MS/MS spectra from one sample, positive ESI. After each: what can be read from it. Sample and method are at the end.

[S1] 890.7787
high: 577.5180 [C37H69O4+], 575.5026 [C37H67O4+] | mid: 313.2731 [C19H37O3+], 339.2885, 95.0859 [C7H11+], 337.2732 [C21H37O3+], 81.0704 [C6H9+], 109.1014 [C8H13+], 603.5346 [C39H71O4+], 573.4867 [C37H65O4+], 355.2839 [C21H39O4+], 83.0860 [C6H11+], 599.5037, 239.2365 [C16H31O+], 123.1167 [C9H15+], 381.2995 [C23H41O4+], 265.2519, 121.1012 [C9H13+], 97.1015 [C7H13+], 617.5148 [C39H69O5+] | low: 263.2365 [C18H31O+], 379.2847 [C23H39O4+], 135.1165 [C10H15+]
Best ion formula, uncertain: C55H104NO7+. tR 15.6 min. Energy setting: 25.

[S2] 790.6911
high: 577.5176, 517.4241 [C33H57O4+], 523.4710 [C33H63O4+], 575.5019, 95.0858 [C7H11+], 549.4865 | mid: 493.4249 [C31H57O4+], 491.4094 [C31H55O4+], 545.4550, 81.0703 [C6H9+], 109.1013 [C8H13+], 313.2726, 83.0859 [C6H11+], 123.1166 [C9H15+], 519.4398 [C33H59O4+], 97.1014 [C7H13+], 121.1012 [C9H13+], 85.1017 [C6H13+], 184.0729, 239.2365 [C16H31O+], 551.5026 [C35H67O4+], 233.1891, 137.1319 [C10H17+], 135.1166 [C10H15+], 603.5349 [C39H71O4+], 149.1326 [C11H17+], 93.0703 [C7H9+], 111.1173 [C8H15+]
Level 3: TG 46:3 | C49H88O6 | [M+NH4]+. tR 15.6 min. Energy setting: 25.

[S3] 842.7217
high: 575.5024 [C37H67O4+], 569.4554 [C37H61O4+] | mid: 545.4557 [C35H61O4+], 95.0859 [C7H11+], 81.0704 [C6H9+], 109.1014 [C8H13+], 233.1896 [C16H25O+], 521.4559 [C33H61O4+], 123.1168 [C9H15+], 601.5189 [C39H69O4+], 313.2736 [C19H37O3+], 121.1012 [C9H13+], 83.0860 [C6H11+], 543.4400 [C35H59O4+], 135.1167 [C10H15+], 93.0703 [C7H9+], 263.2364 [C18H31O+], 149.1323 [C11H17+] | low: 239.2368 [C16H31O+], 215.1792 [C16H23+], 133.1011 [C10H13+], 337.2727, 97.1015 [C7H13+], 107.0857 [C8H11+], 571.4726 [C37H63O4+]
[M+NH4]+ of TG 50:5, C53H92O6 (rule-based lipid annotation). tR 15.6 min. Energy setting: 25.

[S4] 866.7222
high: 521.4556 [C33H61O4+], 623.5029 [C41H67O4+] | mid: 313.2729, 593.4497, 95.0858 [C7H11+], 81.0703 [C6H9+], 109.1013 [C8H13+], 121.1011 [C9H13+], 135.1166 [C10H15+], 91.0546 [C7H7+], 131.0855 [C10H11+], 575.5026 [C37H67O4+], 83.0860 [C6H11+], 119.0855 [C9H11+], 93.0702 [C7H9+], 239.2360, 107.0857 [C8H11+], 191.1792 [C14H23+], 79.0547 [C6H7+], 311.2350, 123.1168 [C9H15+], 97.1014 [C7H13+], 293.2250, 145.1010 [C11H13+], 133.1010 [C10H13+], 85.1016 [C6H13+], 601.5179 [C39H69O4+], 117.0699 [C9H9+]
Likely formula C55H92O6 ([M+NH4]+, ion C55H96NO6+). (p = 0.99). tR 15.6 min. Energy setting: 25.

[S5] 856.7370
high: 559.4711 [C36H63O4+], 599.5029 [C39H67O4+] | mid: 585.4871 [C38H65O4+], 81.0703 [C6H9+], 95.0859 [C7H11+], 571.4708 [C37H63O4+], 573.4863, 587.5026 [C38H67O4+], 109.1013 [C8H13+], 561.4865 [C36H65O4+], 123.1168 [C9H15+], 121.1012 [C9H13+], 263.2363, 135.1166 [C10H15+], 83.0860 [C6H11+], 510.4589, 337.2727, 597.4862, 93.0703 [C7H9+], 97.1015 [C7H13+], 149.1324 [C11H17+], 137.1323 [C10H17+], 511.4629, 79.0547 [C6H7+], 107.0858 [C8H11+] | low: 163.1478 [C12H19+], 557.4545, 161.1322 [C12H17+]
Lipid: TG 51:5 (C54H94O6, [M+NH4]+). tR 15.6 min. Energy setting: 25.

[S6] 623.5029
high: 623.5023 [precursor] | mid: 95.0858 [C7H11+], 81.0703 [C6H9+], 91.0545 [C7H7+], 93.0702 [C7H9+], 109.1013 [C8H13+], 79.0547 [C6H7+], 131.0853 [C10H11+], 119.0855 [C9H11+], 105.0700 [C8H9+], 83.0859 [C6H11+], 85.1016 [C6H13+], 133.1010 [C10H13+], 313.2730, 117.0699 [C9H9+], 145.1010 [C11H13+], 107.0857 [C8H11+], 121.1011 [C9H13+], 337.2726, 123.1168 [C9H15+], 239.2363, 97.1015 [C7H13+], 159.1165 [C12H15+] | low: 129.0697 [C10H9+], 135.1166 [C10H15+], 161.1322 [C12H17+], 147.1166 [C11H15+], 157.1009 [C12H13+]
Likely formula C41H68O5 ([M+H-H2O]+, ion C41H67O4+). (p = 0.94). tR 15.6 min. Energy setting: 25.

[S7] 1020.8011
high: 700.5375, 91.0546 [C7H7+], 676.5370, 119.0856 [C9H11+], 81.0703, 95.0859 [C7H11+], 203.1791 [C15H23+], 105.0700 [C8H9+], 133.1011 [C10H13+], 131.0854 [C10H11+], 93.0702 [C7H9+], 79.0547, 117.0699 [C9H9+], 121.1011 [C9H13+], 107.0858 [C8H11+], 699.5331 [C47H71O4+], 675.5333 [C45H71O4+], 147.1166 [C11H15+], 145.1010 [C11H13+], 171.1163 [C13H15+], 389.3038, 109.1013 [C8H13+], 159.1164 [C12H15+], 184.0731, 672.5057 | mid: 161.1321 [C12H17+], 157.1010 [C12H13+], 269.2263 [C20H29+]
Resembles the [M+NH4]+ spectrum of TG 58:10 (m/z 944.7702); the precursor differs by +C6H4. Formula C67H102O6, [M+NH4]+. Treat the relationship as a lead only. tR 15.6 min. Energy setting: 25.

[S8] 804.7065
high: 575.5021 [C37H67O4+], 507.4397 [C32H59O4+], 561.4865 [C36H65O4+], 531.4398 [C34H59O4+] | mid: 95.0858 [C7H11+], 81.0703 [C6H9+], 545.4560 [C35H61O4+], 533.4557 [C34H61O4+], 547.4713 [C35H63O4+], 109.1013 [C8H13+], 505.4250 [C32H57O4+], 337.2723, 121.1011 [C9H13+], 589.5176, 267.2103 [C20H27+], 509.4549, 83.0859 [C6H11+], 123.1169 [C9H15+], 135.1165 [C10H15+], 285.2185, 313.2732 [C19H37O3+], 573.4874 [C37H65O4+], 263.2361, 559.4716 [C36H63O4+], 93.0702 [C7H9+], 177.1636 [C13H21+], 286.2244, 299.2576 [C18H35O3+]
[M+NH4]+ of TG 47:3, C50H90O6 (rule-based lipid annotation). tR 15.6 min. Energy setting: 25.

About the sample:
Acquired on: Thermo Q Exactive Plus Orbitrap
Sample metadata: method: positive mode, reversed phase C18; run type: pooled QC; chromatography: Reversed phase; ACQUITY UPLC CSH C18 (100 x 2.1mm,1.7um); material: Liver
Data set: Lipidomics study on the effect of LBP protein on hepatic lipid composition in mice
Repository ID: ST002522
